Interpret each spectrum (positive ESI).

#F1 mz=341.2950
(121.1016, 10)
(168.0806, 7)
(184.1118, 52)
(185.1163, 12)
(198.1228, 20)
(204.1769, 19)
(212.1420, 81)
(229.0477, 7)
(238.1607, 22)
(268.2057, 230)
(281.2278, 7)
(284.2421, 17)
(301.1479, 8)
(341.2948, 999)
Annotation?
Likely formula C23H36N2 ([M+H]+, ion C23H37N2+). RT = 1.1 min.
Chance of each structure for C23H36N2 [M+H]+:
CC1(C)CC=C(c2cc(C3CC(C)(C)NC(C)(C)C3)ccc2N)CC1 0.06
CCCCN=C1C(Nc2c(C(C)C)cccc2C(C)C)=C(C)CC1C 0.04
something else 0.90
Peaks:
341.2948: precursor
268.2057: C19H26N+ (C4H11N lost)
212.1420: C15H18N+
184.1118: C13H14N+
121.1016: C9H13+

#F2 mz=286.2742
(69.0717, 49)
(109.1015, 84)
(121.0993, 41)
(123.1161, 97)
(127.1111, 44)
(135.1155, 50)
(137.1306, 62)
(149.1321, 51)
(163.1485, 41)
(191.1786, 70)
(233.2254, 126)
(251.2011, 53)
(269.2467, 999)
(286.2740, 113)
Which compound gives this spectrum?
Composition C17H36NO2+; not identified further. RT = 1.1 min.
Peaks:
286.2740: precursor
269.2467: C17H33O2+ (NH3 lost)
233.2254: C17H29+ (2 H2O + NH3 lost)
191.1786: C14H23+ (C3H13NO2 lost)
149.1321: C11H17+
135.1155: C10H15+
127.1111: C8H15O+
123.1161: C9H15+
109.1015: C8H13+

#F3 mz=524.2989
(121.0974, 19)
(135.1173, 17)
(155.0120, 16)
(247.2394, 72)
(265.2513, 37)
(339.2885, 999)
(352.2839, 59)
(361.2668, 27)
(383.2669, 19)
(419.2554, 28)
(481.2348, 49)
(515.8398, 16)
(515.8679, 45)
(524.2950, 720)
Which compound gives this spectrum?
Composition C24H47NO9P+; not identified further. Likely class: Glycerophospholipids. RT = 1.2 min.
Peaks:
524.2950: precursor
352.2839: C21H38NO3+
339.2885: C21H39O3+

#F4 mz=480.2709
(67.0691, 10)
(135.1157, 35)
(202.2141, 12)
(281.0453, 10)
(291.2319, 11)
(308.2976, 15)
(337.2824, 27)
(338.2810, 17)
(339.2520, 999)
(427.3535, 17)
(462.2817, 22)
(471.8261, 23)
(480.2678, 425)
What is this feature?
Composition C22H43NO8P+; not identified further. Likely class: Glycerophospholipids. RT = 1.3 min.
Peaks:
480.2678: precursor
339.2520: C20H35O4+

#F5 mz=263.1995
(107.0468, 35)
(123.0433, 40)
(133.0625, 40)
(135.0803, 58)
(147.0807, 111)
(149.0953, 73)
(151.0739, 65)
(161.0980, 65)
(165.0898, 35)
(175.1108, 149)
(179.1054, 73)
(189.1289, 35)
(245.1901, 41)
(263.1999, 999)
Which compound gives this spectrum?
Likely formula C17H26O2 ([M+H]+, ion C17H27O2+). RT = 1.8 min.
Peaks:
263.1999: precursor
245.1901: C17H25O+ (H2O lost)
179.1054: C11H15O2+ (C6H12 lost)
175.1108: C12H15O+ (C5H12O lost)
165.0898: C10H13O2+ (C7H14 lost)
149.0953: C10H13O+
147.0807: C10H11O+
135.0803: C9H11O+
123.0433: C7H7O2+

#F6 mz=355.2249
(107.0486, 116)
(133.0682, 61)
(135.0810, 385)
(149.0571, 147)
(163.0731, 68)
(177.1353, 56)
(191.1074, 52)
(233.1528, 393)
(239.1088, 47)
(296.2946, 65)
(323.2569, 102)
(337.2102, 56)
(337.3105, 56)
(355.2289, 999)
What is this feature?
Composition C23H31O3+; not identified further. RT = 1.9 min.
Chance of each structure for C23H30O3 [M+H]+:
Melengestrol, C=C1CC2C3C=C(C)C4=CC(=O)CCC4(C)C3CCC2(C)C1(O)C(C)=O 0.27
something else 0.73
Peaks:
355.2289: precursor
233.1528: C15H21O2+
191.1074: C12H15O2+
135.0810: C9H11O+
107.0486: C7H7O+

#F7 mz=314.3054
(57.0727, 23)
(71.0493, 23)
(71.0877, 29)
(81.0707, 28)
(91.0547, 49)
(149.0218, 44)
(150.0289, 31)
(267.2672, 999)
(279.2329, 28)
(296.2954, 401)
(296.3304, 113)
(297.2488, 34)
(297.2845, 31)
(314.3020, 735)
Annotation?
Likely formula C19H39NO2 ([M+H]+, ion C19H40NO2+). RT = 3.1 min.
Peaks:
314.3020: precursor
296.2954: C19H38NO+ (H2O lost)
267.2672: C18H35O+ (CH5NO lost)
91.0547: C7H7+

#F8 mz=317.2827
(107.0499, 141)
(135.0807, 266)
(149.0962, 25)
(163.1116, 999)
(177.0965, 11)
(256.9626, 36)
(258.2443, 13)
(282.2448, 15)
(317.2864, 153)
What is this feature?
Ion formula probably C22H37O+. RT = 3.4 min.
Peaks:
317.2864: precursor
163.1116: C11H15O+
135.0807: C9H11O+
107.0499: C7H7O+

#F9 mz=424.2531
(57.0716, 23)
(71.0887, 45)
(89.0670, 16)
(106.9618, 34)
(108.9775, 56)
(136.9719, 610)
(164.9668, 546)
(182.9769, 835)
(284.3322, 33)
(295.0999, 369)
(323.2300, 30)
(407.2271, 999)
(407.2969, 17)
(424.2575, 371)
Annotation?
Likely formula C20H38O4S2 ([M+NH4]+, ion C20H42NO4S2+). RT = 4.0 min.
Chance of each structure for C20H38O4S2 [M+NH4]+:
CCCCC(CC)COC(=O)CSSCC(=O)OCC(CC)CCCC 0.29
CC(C)CCCCCOC(=O)CSSCC(=O)OCCCCCC(C)C 0.14
octyl 2-[(2-octoxy-2-oxoethyl)disulfanyl]acetate, CCCCCCCCOC(=O)CSSCC(=O)OCCCCCCCC 0.07
CCCCC(C)CCOC(=O)CSSCC(=O)OCCC(C)CCCC 0.04
CC(C)CCC(C)COC(=O)CSSCC(=O)OCC(C)CCC(C)C 0.03
something else 0.43
Peaks:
424.2575: precursor
407.2271: C20H39O4S2+ (NH3 lost)
182.9769: C4H7O4S2+
164.9668: C4H5O3S2+
136.9719: C3H5O2S2+
108.9775: C2H5OS2+

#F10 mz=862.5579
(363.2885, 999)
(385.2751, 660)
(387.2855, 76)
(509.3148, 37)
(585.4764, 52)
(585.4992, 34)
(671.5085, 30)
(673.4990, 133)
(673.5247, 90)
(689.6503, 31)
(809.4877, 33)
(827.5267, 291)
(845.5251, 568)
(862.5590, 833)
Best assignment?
Composition C48H81NO10P+; not identified further. RT = 4.9 min.
Peaks:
862.5590: precursor
827.5267: C48H76O9P+ (H2O + NH3 lost)
385.2751: C25H37O3+
363.2885: C23H39O3+

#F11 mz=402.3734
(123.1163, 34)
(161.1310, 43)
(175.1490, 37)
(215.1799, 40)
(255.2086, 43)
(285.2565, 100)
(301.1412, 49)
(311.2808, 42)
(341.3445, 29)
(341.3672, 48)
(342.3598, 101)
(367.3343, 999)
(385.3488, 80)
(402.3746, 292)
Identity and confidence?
Composition C27H48NO+; not identified further. Likely class: Steroids and steroid derivatives. RT = 5.3 min.
Peaks:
402.3746: precursor
385.3488: C27H45O+ (NH3 lost)
367.3343: C27H43+ (H2O + NH3 lost)
285.2565: C21H33+

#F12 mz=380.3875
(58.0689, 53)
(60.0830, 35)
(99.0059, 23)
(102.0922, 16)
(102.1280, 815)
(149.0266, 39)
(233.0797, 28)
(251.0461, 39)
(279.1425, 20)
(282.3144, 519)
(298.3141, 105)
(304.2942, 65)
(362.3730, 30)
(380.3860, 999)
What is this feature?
Composition C25H50NO+; not identified further. RT = 5.5 min.
Peaks:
380.3860: precursor
282.3144: C19H40N+ (C6H10O lost)
102.1280: C6H16N+

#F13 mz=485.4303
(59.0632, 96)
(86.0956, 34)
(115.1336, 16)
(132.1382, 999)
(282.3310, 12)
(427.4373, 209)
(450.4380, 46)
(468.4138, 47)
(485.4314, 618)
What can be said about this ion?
Composition C28H57N2O4+; not identified further. Another ion of the same compound would help confirm this. RT = 5.5 min.
Peaks:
485.4314: precursor
132.1382: C7H18NO+

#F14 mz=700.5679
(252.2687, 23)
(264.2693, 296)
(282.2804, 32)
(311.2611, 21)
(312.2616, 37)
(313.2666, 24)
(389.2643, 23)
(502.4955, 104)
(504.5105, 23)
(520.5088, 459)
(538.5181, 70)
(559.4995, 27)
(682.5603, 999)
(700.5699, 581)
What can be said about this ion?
Tentative: HexCer 18:1;O2/16:0 (C40H77NO8, [M+H]+). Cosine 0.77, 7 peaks. RT = 6.2 min.
Peaks:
700.5699: precursor
682.5603: C40H76NO7+ (H2O lost)
520.5088: C34H66NO2+
502.4955: C34H64NO+
282.2804: C18H36NO+
264.2693: C18H34N+
252.2687: C17H34N+

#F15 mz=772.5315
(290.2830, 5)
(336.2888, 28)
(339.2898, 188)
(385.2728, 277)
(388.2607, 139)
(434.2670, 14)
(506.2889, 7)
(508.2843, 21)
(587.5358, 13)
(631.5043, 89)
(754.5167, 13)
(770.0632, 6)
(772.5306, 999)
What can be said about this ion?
Composition C45H75NO7P+; not identified further. Likely class: Glycerophospholipids. RT = 6.2 min.
Peaks:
772.5306: precursor
754.5167: C45H73NO6P+ (H2O lost)
587.5358: C39H71O3+
508.2843: C27H43NO6P+
339.2898: C21H39O3+
336.2888: C21H38NO2+

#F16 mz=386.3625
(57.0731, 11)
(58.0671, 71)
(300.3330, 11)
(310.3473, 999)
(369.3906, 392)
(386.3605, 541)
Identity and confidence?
Composition C23H48NO3+; not identified further. RT = 6.4 min.
Peaks:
386.3605: precursor
310.3473: C21H44N+ (C2H4O3 lost)

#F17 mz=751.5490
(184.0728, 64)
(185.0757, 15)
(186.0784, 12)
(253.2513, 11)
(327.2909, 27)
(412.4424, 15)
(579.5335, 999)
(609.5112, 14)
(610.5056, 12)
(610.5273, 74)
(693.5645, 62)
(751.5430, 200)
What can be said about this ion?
Composition C40H80O10P+; not identified further. Likely class: Glycerophospholipids. RT = 6.4 min.
Peaks:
751.5430: precursor
579.5335: C37H71O4+

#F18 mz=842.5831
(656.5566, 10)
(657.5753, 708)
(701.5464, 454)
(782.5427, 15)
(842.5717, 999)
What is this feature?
Composition C46H85NO10P+; not identified further. Likely class: Glycerophospholipids. RT = 6.7 min.
Peaks:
701.5464: C40H78O7P+

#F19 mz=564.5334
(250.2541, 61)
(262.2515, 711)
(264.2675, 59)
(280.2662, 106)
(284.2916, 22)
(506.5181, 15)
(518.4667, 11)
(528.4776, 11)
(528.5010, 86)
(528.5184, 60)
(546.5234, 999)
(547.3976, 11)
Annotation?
Composition C36H70NO3+; not identified further. RT = 7.0 min.
Peaks:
546.5234: C36H68NO2+ (H2O lost)
264.2675: C18H34N+
262.2515: C18H32N+
250.2541: C17H32N+

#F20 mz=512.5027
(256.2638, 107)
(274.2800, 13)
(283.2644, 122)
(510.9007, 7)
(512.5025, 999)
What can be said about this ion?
Composition C32H66NO3+; not identified further. Likely class: Fatty Acyls. RT = 7.5 min.
Peaks:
512.5025: precursor
283.2644: C18H35O2+
256.2638: C16H34NO+

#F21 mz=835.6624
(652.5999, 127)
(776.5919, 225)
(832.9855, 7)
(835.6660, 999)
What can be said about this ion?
Lipid SM 42:2;O2 (C47H93N2O6P, [M+Na]+); chains and positions are not fixed. RT = 7.7 min.
Peaks:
835.6660: precursor
776.5919: C44H84NNaO6P+ (C3H9N lost)

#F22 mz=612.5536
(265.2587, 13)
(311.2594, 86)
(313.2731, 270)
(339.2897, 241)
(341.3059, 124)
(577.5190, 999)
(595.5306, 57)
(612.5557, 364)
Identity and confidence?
[M+NH4]+ of DG 34:1, C37H70O5 (rule-based lipid annotation). RT = 8.1 min.
Peaks:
612.5557: precursor
595.5306: C37H71O5+ (NH3 lost)
577.5190: C37H69O4+ (H2O + NH3 lost)
341.3059: C21H41O3+
339.2897: C21H39O3+
313.2731: C19H37O3+
311.2594: C19H35O3+

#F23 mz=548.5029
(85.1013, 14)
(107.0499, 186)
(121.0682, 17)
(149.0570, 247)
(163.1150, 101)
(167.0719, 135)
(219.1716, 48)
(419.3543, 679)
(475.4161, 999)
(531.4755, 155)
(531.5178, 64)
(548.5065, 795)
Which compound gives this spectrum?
Composition C35H66NO3+; not identified further. RT = 8.2 min.
Peaks:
548.5065: precursor
531.4755: C35H63O3+ (NH3 lost)
475.4161: C31H55O3+ (C4H11N lost)
419.3543: C27H47O3+
107.0499: C7H7O+

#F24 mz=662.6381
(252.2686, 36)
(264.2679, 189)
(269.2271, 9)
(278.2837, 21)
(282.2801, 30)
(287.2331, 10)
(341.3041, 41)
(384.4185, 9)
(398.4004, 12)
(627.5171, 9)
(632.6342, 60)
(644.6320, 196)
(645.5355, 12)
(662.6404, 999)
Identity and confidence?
Tentative: Cer 18:1;O2/25:1 (C43H83NO3, [M+H]+). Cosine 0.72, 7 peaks. RT = 8.4 min.
Peaks:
662.6404: precursor
644.6320: C43H82NO2+ (H2O lost)
398.4004: C25H52NO2+
282.2801: C18H36NO+
278.2837: C19H36N+
264.2679: C18H34N+
252.2686: C17H34N+

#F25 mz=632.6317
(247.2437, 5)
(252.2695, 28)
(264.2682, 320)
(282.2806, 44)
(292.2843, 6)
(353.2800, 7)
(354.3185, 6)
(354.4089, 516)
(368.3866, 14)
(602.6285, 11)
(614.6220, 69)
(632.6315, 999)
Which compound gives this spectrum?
Fragments are those of a ceramide. Mass fits Cer 18:1;O2/24:0, C42H83NO3, as [M+H-H2O]+. RT = 9.0 min.
Peaks:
632.6315: precursor
614.6220: C42H80NO+ (H2O lost)
354.4089: C24H52N+
282.2806: C18H36NO+
264.2682: C18H34N+
252.2695: C17H34N+

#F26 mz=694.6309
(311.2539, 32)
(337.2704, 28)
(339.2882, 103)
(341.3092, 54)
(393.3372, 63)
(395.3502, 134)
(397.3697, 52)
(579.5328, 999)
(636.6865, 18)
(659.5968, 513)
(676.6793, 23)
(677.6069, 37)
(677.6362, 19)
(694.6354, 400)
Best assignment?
Likely formula C43H80O5 ([M+NH4]+, ion C43H84NO5+). RT = 9.0 min.
Peaks:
694.6354: precursor
659.5968: C43H79O4+ (H2O + NH3 lost)
579.5328: C37H71O4+
397.3697: C25H49O3+
395.3502: C25H47O3+
393.3372: C25H45O3+
339.2882: C21H39O3+

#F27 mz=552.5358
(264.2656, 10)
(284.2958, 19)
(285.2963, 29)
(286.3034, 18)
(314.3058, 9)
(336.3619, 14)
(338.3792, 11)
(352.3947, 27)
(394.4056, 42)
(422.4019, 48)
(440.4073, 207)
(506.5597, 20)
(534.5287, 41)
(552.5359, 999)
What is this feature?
Composition C35H70NO3+; not identified further. RT = 9.0 min.
Peaks:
552.5359: precursor
440.4073: C27H54NO3+
422.4019: C27H52NO2+
394.4056: C26H52NO+
352.3947: C24H50N+
338.3792: C23H48N+
336.3619: C23H46N+
314.3058: C19H40NO2+
284.2958: C18H38NO+

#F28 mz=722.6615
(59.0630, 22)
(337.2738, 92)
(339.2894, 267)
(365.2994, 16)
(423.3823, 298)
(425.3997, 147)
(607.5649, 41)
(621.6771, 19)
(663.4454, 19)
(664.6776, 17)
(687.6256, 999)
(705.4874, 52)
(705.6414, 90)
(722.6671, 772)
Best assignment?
diacylglycerol; DG 42:2; C45H84O5; [M+NH4]+. RT = 9.3 min.
Peaks:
722.6671: precursor
705.6414: C45H85O5+ (NH3 lost)
687.6256: C45H83O4+ (H2O + NH3 lost)
607.5649: C39H75O4+
425.3997: C27H53O3+
423.3823: C27H51O3+
339.2894: C21H39O3+
337.2738: C21H37O3+

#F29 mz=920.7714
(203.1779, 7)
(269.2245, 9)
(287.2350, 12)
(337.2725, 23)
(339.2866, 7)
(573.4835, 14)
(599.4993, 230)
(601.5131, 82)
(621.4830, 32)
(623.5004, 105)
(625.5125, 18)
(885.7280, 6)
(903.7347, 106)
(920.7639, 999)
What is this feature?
Composition C59H102NO6+; not identified further. Likely class: Glycerolipids. RT = 10.0 min.
Peaks:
920.7639: precursor
623.5004: C41H67O4+
621.4830: C41H65O4+
599.4993: C39H67O4+
573.4835: C37H65O4+
337.2725: C21H37O3+
287.2350: C20H31O+

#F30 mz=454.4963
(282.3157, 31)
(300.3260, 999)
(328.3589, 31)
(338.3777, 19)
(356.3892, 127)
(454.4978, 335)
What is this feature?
Composition C30H64NO+; not identified further. RT = 10.1 min.
Peaks:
454.4978: precursor
356.3892: C23H50NO+ (C7H14 lost)
300.3260: C19H42NO+

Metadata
Source: Mus musculus
Strain: C57BL/6
Time: 16 weeks of age
Material: dorsal root ganglia
Treatment: high-fat diet plus streptozotocin
Project: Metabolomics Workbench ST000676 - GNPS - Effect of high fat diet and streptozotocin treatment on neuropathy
